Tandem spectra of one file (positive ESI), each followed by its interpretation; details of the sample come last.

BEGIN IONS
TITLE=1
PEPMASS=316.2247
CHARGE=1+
84.081 81 C5H10N+
86.097 524 C5H12N+
102.055 73 C4H8NO2+
110.072 64 C5H8N3+
112.087 54 C5H10N3+
116.071 126 C5H10NO2+
118.086 65 C5H12NO2+
120.080 147
128.108 91 C7H14NO+
129.103 81 C6H13N2O+
156.078 63 C6H10N3O2+
159.115 155 C7H15N2O2+
171.151 999 C9H19N2O+
172.154 128
173.129 339 C8H17N2O2+
187.113 93 C13H15O+
199.147 536 C10H19N2O2+
199.181 62 C11H23N2O+
200.148 98
201.125 91 C9H17N2O3+
217.156 142 C10H21N2O3+ (C5H9NO lost)
218.153 49
END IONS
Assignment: C15H30N3O4+; most likely C15H29N3O4 as [M+H]+. No structure assigned. Estimated probability 0.93. Elutes at 162 s.

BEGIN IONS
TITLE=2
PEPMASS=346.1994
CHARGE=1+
86.097 563 C5H12N+
87.099 57
116.071 75 C5H10NO2+
120.082 81 C8H10N+
124.040 68 C6H6NO2+
125.060 84
127.087 80 C6H11N2O+
129.102 76 C6H13N2O+
132.101 119
133.086 53
142.087 231 C7H12NO2+
153.057 190 C8H9O3+
169.099 53 C8H13N2O2+
185.082 510 C9H13O4+
187.110 999 C8H15N2O3+
188.113 124
201.125 598 C9H17N2O3+
211.082 64
215.104 328 C9H15N2O4+
228.138 119
229.119 109 C10H17N2O4+
232.130 153 C9H18N3O4+
END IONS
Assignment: C15H28N3O6+; most likely C15H27N3O6 as [M+H]+. No structure assigned. Estimated probability 0.92. Elutes at 165 s.

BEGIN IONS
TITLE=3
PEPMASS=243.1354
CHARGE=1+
83.049 23
84.045 574 C4H6NO+
84.081 44 C5H10N+
85.048 27
86.097 989 C5H12N+
87.100 59
95.050 44
99.044 44
101.059 23
111.080 27
132.103 999 C6H14NO2+
133.105 58
141.066 24
144.081 27
153.093 31
161.133 22
167.107 31
197.130 844 C10H17N2O2+ (CH2O2 lost)
198.134 126
207.140 60
225.123 60
243.138 266 C11H19N2O4+ precursor
END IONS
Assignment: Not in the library, but it fragments like Pyroglutamylvaline (CC(C)C(NC(=O)C1CCC(=O)N1)C(=O)O) offset by +14.0157 = +CH2. (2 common, 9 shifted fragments) Ion C11H19N2O4+, neutral C11H18N2O4. Most simply one more CH2 (methylated form or homolog), position undetermined. Treat the relationship as a lead only. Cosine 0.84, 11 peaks. Elutes at 169 s.

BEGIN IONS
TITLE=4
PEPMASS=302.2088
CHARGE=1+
84.082 61 C5H10N+
86.097 999 C5H12N+
110.071 55 C5H8N3+
116.073 52 C5H10NO2+
120.081 54
129.102 40
130.069 38
132.081 89 C9H10N+
132.100 103
142.124 174 C8H16NO+
143.119 293 C7H15N2O+
144.078 80 C5H10N3O2+
144.104 55 C7H14NO2+
157.135 87 C8H17N2O+
159.093 234 C10H11N2+
171.116 402
187.114 63 C13H15O+
189.125 170 C8H17N2O3+
197.132 89
256.194 62
285.151 56
286.128 50
END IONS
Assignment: C14H28N3O4+; most likely C14H27N3O4 as [M+H]+. No structure assigned. Estimated probability 0.93. Elutes at 169 s.
Structure candidates for C14H27N3O4 [M+H]+, most likely first: CC(C)CC(N)C(=O)NCC(=O)NC(CC(C)C)C(=O)O: 0.13; Leu-Gly-Ile, CCC(C)C(NC(=O)CNC(=O)C(N)CC(C)C)C(=O)O: 0.08; Ile-Gly-Leu, CCC(C)C(N)C(=O)NCC(=O)NC(CC(C)C)C(=O)O: 0.07; Ile-Gly-Ile, CCC(C)C(N)C(=O)NCC(=O)NC(C(=O)O)C(C)CC: 0.05; something else: 0.67

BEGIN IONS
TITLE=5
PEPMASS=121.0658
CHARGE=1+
77.036 158
79.017 60
79.054 121 C6H7+ (C2H2O lost)
91.052 69
93.069 90
94.040 51
95.053 60
95.088 83
96.047 53
98.019 69
102.004 69
103.055 999 C8H7+ (H2O lost)
105.073 98
107.026 389
114.082 21
121.067 674 C8H9O+ precursor
END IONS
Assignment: Composition C8H9O+; not identified further. Estimated probability 0.96. Elutes at 174 s.

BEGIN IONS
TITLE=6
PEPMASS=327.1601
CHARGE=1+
83.046 94
93.069 94
97.066 90 C6H9O+
121.101 95
122.039 150
122.060 88
130.096 88
133.066 312 C9H9O+
133.105 90
137.061 999 C8H9O2+
138.065 99
144.082 117
151.082 105
163.078 375
168.139 122
169.101 86
175.119 96
181.050 174 C9H9O4+
182.118 272
295.135 117 C19H19O3+ (CH4O lost)
325.167 215
325.204 167
END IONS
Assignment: Composition C20H23O4+; not identified further. Estimated probability 1.00. Elutes at 174 s.
Structure candidates for C20H26O6 [M+H-2H2O]+, most likely first: Secoisolariciresinol, COc1cc(CC(CO)C(CO)Cc2ccc(O)c(OC)c2)ccc1O: 0.17; Tetrahydrodehydrodiconiferyl alcohol, COc1cc(CC(CO)c2cc(CCCO)cc(OC)c2O)ccc1O: 0.03; something else: 0.80

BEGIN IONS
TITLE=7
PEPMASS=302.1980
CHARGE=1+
86.024 275 C3H4NO2+
86.098 156 C5H12N+
96.082 191 C6H10N+
99.081 126 C6H11O+
118.087 141 C5H12NO2+
132.030 999 C4H6NO4+
132.103 154 C6H14NO2+
142.088 384 C7H12NO2+
144.102 119 C7H14NO2+
147.082 68 C10H11O+
158.120 324
172.093 78
174.111 107
183.119 70 C14H15+
188.093 962 C8H14NO4+
189.091 66
255.118 169
256.164 82
256.191 380 C14H26NO3+ (CH2O2 lost)
283.109 158
286.198 73
302.199 249 C15H28NO5+ precursor
END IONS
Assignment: C15H28NO5+; most likely C15H27NO5 as [M+H]+. No structure assigned. Likely class: Carboxylic acids and derivatives. Estimated probability 0.94. Elutes at 179 s.

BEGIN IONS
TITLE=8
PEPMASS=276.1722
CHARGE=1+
80.050 24
86.098 21
94.066 48 C6H8N+
95.061 250 C5H7N2+
138.128 54 C9H16N+
139.132 22
150.129 149 C10H16N+
162.103 39
230.168 23
232.182 999 C14H22N3+ (CO2 lost)
233.184 149
276.169 93
END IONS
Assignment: Composition C15H22N3O2+; not identified further. Estimated probability 0.95. Elutes at 181 s.
Structure candidates for C15H21N3O2 [M+H]+, most likely first: CCCCCc1cccn1C(Cc1cnc[nH]1)C(=O)O (in silico): 0.12; something else: 0.88

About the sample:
Sample origin: Homo sapiens
Acquired on: maXis
Preparation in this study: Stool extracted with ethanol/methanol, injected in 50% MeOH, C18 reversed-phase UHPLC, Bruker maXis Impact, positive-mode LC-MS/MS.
Run details: extract: ethanol extraction; recent antibiotic use: <1 month; clinical group: rotavirus vaccine responder; material: stool
Data set: CMI - UVA Fecal Metabolomics 10.11.2018
Keywords: CMI, GNPS, Fecal, Metabolomics
MassIVE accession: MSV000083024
